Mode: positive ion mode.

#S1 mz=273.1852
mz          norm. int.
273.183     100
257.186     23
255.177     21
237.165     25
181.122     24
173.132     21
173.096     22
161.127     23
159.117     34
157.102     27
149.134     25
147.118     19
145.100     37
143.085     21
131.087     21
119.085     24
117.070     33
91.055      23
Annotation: Ion formula C18H25O2+; adduct and structure open. RT = 197 s.
Annotated peaks: 91.055 C7H7+ | 117.070 C9H9+ | 119.085 C9H11+ | 143.085 C11H11+ | 145.100 C11H13+ | 147.118 C11H15+ | 159.117 C12H15+ | 173.096 C12H13O+ | 173.132 C13H17+ | 181.122 C11H17O2+ | 237.165 C18H21+ | 273.183 precursor

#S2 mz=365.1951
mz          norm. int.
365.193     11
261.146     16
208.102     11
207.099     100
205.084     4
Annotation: Likely formula C18H30O6 ([M+Na]+, ion C18H30NaO6+). RT = 202 s.
Annotated peaks: 205.084 C10H14NaO3+ | 207.099 C10H16NaO3+ | 261.146 C14H22NaO3+ | 365.193 precursor

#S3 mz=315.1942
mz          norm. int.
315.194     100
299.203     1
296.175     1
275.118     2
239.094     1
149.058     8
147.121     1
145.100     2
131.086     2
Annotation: Ion formula C18H28NaO3+; adduct and structure open. This ion alone may not settle the call. RT = 287 s.
Annotated peaks: 131.086 C10H11+ | 145.100 C11H13+ | 149.058 C7H10NaO2+ | 315.194 precursor

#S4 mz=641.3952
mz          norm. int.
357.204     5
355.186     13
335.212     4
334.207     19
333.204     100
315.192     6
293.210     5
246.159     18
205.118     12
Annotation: Unknown. RT = 290 s

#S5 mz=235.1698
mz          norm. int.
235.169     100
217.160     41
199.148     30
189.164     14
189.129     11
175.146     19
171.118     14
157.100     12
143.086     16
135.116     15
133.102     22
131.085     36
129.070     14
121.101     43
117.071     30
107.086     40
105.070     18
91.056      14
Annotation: Ion formula C15H23O2+; adduct and structure open. RT = 292 s.
Annotated peaks: 105.070 C8H9+ | 107.086 C8H11+ | 117.071 C9H9+ | 121.101 C9H13+ | 129.070 C10H9+ | 131.085 C10H11+ | 133.102 C10H13+ | 135.116 C10H15+ | 171.118 C13H15+ | 189.164 C14H21+ | 199.148 C15H19+ | 217.160 C15H21O+ | 235.169 precursor
Ranked candidates for C15H22O2 [M+H]+: 9-phenyl nonanoic acid, O=C(O)CCCCCCCCc1ccccc1: 0.33 | other: 0.67

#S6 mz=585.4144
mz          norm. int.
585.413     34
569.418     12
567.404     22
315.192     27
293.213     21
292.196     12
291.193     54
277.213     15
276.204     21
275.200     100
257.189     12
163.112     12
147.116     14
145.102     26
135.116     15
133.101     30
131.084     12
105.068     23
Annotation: Ion formula C36H57O6+; adduct and structure open. RT = 295 s.
Annotated peaks: 133.101 C10H13+ | 135.116 C10H15+ | 147.116 C11H15+ | 163.112 C11H15O+ | 257.189 C18H25O+ | 275.200 C18H27O2+ | 291.193 C18H27O3+ | 567.404 C36H55O5+ | 585.413 precursor

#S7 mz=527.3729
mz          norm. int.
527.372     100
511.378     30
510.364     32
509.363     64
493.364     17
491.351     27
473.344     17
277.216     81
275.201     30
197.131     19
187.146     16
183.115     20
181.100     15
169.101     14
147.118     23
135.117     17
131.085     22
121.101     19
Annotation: Ion formula C33H51O5+; adduct and structure open. RT = 297 s.
Annotated peaks: 121.101 C9H13+ | 131.085 C10H11+ | 135.117 C10H15+ | 147.118 C11H15+ | 169.101 C13H13+ | 181.100 C14H13+ | 197.131 C15H17+ | 275.201 C18H27O2+ | 277.216 C18H29O2+ | 473.344 C33H45O2+ | 491.351 C33H47O3+ | 509.363 C33H49O4+ | 527.372 precursor

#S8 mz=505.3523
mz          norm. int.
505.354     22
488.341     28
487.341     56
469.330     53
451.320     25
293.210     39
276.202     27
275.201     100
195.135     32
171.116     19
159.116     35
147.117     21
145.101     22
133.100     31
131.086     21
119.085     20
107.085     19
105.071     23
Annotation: Ion formula C30H49O6+; adduct and structure open. RT = 303 s.
Annotated peaks: 105.071 C8H9+ | 107.085 C8H11+ | 119.085 C9H11+ | 131.086 C10H11+ | 145.101 C11H13+ | 147.117 C11H15+ | 159.116 C12H15+ | 171.116 C13H15+ | 275.201 C18H27O2+ | 293.210 C18H29O3+ | 451.320 C30H43O3+ | 469.330 C30H45O4+ | 487.341 C30H47O5+ | 505.354 precursor

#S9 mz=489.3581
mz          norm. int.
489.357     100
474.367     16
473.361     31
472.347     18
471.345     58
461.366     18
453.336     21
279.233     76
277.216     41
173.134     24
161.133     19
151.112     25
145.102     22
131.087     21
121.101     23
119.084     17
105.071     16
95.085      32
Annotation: Ion formula C30H49O5+; adduct and structure open. RT = 341 s.
Annotated peaks: 95.085 C7H11+ | 105.071 C8H9+ | 119.084 C9H11+ | 121.101 C9H13+ | 131.087 C10H11+ | 145.102 C11H13+ | 151.112 C10H15O+ | 161.133 C12H17+ | 173.134 C13H17+ | 277.216 C18H29O2+ | 279.233 C18H31O2+ | 453.336 C30H45O3+ | 471.345 C30H47O4+ | 489.357 precursor

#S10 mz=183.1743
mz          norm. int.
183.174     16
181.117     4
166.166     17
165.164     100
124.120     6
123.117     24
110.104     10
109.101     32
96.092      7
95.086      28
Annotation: Ion formula C12H23O+; adduct and structure open. RT = 343 s.
Annotated peaks: 95.086 C7H11+ | 109.101 C8H13+ | 123.117 C9H15+ | 165.164 C12H21+ | 183.174 precursor

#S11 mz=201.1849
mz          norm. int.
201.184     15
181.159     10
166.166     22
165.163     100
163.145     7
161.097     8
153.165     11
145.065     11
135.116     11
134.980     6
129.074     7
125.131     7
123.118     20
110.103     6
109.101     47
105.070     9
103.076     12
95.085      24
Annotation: Ion formula C12H25O2+; adduct and structure open. RT = 344 s.
Annotated peaks: 95.085 C7H11+ | 103.076 C5H11O2+ | 109.101 C8H13+ | 125.131 C9H17+ | 135.116 C10H15+ | 153.165 C11H21+ | 165.163 C12H21+ | 201.184 precursor

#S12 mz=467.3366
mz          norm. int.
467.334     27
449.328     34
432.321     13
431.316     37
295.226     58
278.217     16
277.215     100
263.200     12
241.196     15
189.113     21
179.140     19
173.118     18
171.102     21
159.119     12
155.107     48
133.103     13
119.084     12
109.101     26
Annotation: Ion formula probably C27H47O6+. RT = 346 s.
Annotated peaks: 109.101 C8H13+ | 155.107 C9H15O2+ | 171.102 C9H15O3+ | 173.118 C9H17O3+ | 189.113 C9H17O4+ | 241.196 C18H25+ | 263.200 C17H27O2+ | 277.215 C18H29O2+ | 295.226 C18H31O3+ | 431.316 C27H43O4+ | 449.328 C27H45O5+ | 467.334 precursor

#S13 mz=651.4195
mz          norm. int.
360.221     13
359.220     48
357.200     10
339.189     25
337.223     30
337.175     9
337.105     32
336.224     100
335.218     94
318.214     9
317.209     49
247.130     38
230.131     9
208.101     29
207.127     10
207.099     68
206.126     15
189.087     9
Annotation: No annotation. RT = 350 s

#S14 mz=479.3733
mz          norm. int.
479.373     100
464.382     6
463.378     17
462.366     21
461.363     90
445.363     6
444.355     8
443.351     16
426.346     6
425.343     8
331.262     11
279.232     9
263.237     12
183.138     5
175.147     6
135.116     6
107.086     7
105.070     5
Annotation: Ion formula C29H51O5+; adduct and structure open. RT = 373 s.
Annotated peaks: 105.070 C8H9+ | 107.086 C8H11+ | 135.116 C10H15+ | 175.147 C13H19+ | 183.138 C11H19O2+ | 263.237 C18H31O+ | 279.232 C18H31O2+ | 331.262 C22H35O2+ | 425.343 C29H45O2+ | 443.351 C29H47O3+ | 461.363 C29H49O4+ | 479.373 precursor

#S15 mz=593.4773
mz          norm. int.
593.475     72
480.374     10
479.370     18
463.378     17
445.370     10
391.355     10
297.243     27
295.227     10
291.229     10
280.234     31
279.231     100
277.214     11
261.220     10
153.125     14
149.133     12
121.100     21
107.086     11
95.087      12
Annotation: Ion formula C36H65O6+; adduct and structure open. RT = 374 s.
Annotated peaks: 107.086 C8H11+ | 149.133 C11H17+ | 261.220 C18H29O+ | 279.231 C18H31O2+ | 295.227 C18H31O3+ | 297.243 C18H33O3+ | 391.355 C26H47O2+ | 445.370 C29H49O3+ | 463.378 C29H51O4+ | 479.370 C29H51O5+ | 593.475 precursor

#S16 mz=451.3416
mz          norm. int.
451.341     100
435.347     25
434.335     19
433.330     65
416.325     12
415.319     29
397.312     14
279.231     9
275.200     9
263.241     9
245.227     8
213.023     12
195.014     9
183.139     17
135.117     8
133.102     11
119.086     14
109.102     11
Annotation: Ion formula C27H47O5+; adduct and structure open. RT = 385 s.
Annotated peaks: 109.102 C8H13+ | 119.086 C9H11+ | 133.102 C10H13+ | 135.117 C10H15+ | 183.139 C11H19O2+ | 245.227 C18H29+ | 275.200 C18H27O2+ | 279.231 C18H31O2+ | 397.312 C27H41O2+ | 415.319 C27H43O3+ | 416.325 C27H44O3+• | 433.330 C27H45O4+ | 451.341 precursor

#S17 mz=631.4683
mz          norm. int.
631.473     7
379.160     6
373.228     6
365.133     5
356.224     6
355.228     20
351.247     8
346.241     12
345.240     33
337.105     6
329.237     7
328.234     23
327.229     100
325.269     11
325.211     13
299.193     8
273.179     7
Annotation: No confident match or formula. RT = 485 s

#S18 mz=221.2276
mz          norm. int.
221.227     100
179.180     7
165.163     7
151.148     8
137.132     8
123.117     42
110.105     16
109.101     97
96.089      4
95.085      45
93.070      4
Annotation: Ion formula C16H29+; adduct and structure open. RT = 501 s.
Annotated peaks: 93.070 C7H9+ | 95.085 C7H11+ | 109.101 C8H13+ | 123.117 C9H15+ | 137.132 C10H17+ | 151.148 C11H19+ | 165.163 C12H21+ | 179.180 C13H23+ | 221.227 precursor

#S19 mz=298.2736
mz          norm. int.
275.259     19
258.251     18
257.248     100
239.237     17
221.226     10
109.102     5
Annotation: Ion formula C18H36NO2+; adduct and structure open. RT = 522 s.
Annotated peaks: 109.102 C8H13+ | 221.226 C16H29+ | 239.237 C16H31O+ | 257.248 C16H33O2+

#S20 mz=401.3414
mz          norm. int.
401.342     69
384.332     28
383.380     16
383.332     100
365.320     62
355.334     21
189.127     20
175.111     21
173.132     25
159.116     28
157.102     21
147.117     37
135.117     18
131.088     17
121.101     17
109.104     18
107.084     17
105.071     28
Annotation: Ion formula C27H45O2+; adduct and structure open. RT = 567 s.
Annotated peaks: 105.071 C8H9+ | 121.101 C9H13+ | 135.117 C10H15+ | 147.117 C11H15+ | 157.102 C12H13+ | 159.116 C12H15+ | 173.132 C13H17+ | 175.111 C12H15O+ | 189.127 C13H17O+ | 355.334 C26H43+ | 365.320 C27H41+ | 383.332 C27H43O+ | 401.342 precursor

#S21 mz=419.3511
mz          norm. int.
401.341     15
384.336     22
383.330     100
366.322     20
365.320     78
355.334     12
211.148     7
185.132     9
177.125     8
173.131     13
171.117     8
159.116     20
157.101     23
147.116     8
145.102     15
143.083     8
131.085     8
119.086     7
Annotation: Likely formula C27H46O3 ([M+H]+, ion C27H47O3+). RT = 586 s.
Annotated peaks: 119.086 C9H11+ | 131.085 C10H11+ | 145.102 C11H13+ | 147.116 C11H15+ | 157.101 C12H13+ | 159.116 C12H15+ | 171.117 C13H15+ | 185.132 C14H17+ | 211.148 C16H19+ | 355.334 C26H43+ | 365.320 C27H41+ | 383.330 C27H43O+ | 384.336 C27H44O+• | 401.341 C27H45O2+

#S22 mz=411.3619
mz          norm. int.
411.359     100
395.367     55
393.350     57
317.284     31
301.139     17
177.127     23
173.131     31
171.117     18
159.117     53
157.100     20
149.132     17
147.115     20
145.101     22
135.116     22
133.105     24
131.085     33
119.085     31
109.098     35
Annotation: Ion formula C29H47O+; adduct and structure open. RT = 614 s.
Annotated peaks: 119.085 C9H11+ | 131.085 C10H11+ | 135.116 C10H15+ | 145.101 C11H13+ | 149.132 C11H17+ | 157.100 C12H13+ | 159.117 C12H15+ | 171.117 C13H15+ | 177.127 C12H17O+ | 317.284 C22H37O+ | 393.350 C29H45+ | 411.359 precursor

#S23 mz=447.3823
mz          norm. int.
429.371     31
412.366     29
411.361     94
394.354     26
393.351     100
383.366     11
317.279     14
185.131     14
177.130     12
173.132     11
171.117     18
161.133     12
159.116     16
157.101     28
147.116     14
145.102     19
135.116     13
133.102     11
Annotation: Ion formula C29H51O3+; adduct and structure open. RT = 630 s.
Annotated peaks: 133.102 C10H13+ | 135.116 C10H15+ | 147.116 C11H15+ | 157.101 C12H13+ | 159.116 C12H15+ | 161.133 C12H17+ | 171.117 C13H15+ | 173.132 C13H17+ | 185.131 C14H17+ | 383.366 C28H47+ | 393.351 C29H45+ | 411.361 C29H47O+ | 429.371 C29H49O2+

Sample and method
Source: Cyanobacteria
Instrument: maXis
Study: Cyanobacteria Plate 32 33 34
